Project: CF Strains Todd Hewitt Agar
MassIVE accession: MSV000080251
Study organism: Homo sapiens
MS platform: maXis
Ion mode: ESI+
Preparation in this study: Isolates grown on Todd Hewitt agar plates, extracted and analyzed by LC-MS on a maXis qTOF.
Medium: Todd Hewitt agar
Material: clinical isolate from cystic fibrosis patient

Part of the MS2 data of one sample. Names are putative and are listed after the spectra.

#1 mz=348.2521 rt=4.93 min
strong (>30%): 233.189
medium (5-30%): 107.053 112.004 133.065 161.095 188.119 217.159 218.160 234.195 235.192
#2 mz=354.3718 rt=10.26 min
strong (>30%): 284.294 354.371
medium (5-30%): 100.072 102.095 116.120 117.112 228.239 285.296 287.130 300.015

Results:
1 (348.2521): The ion is C21H34NO3+.
2 (354.3718): Likely formula C23H47NO ([M+H]+, ion C23H48NO+). Likely class: Fatty Acyls.
Ranked candidates for C23H47NO [M+H]+: amylamine-C18:0, CCCCCCCCCCCCCCCCCC(=O)NCCCCC (13%); N-(3-methylbutyl)octadecanamide, CCCCCCCCCCCCCCCCCC(=O)NCCC(C)C (12%); other (75%)
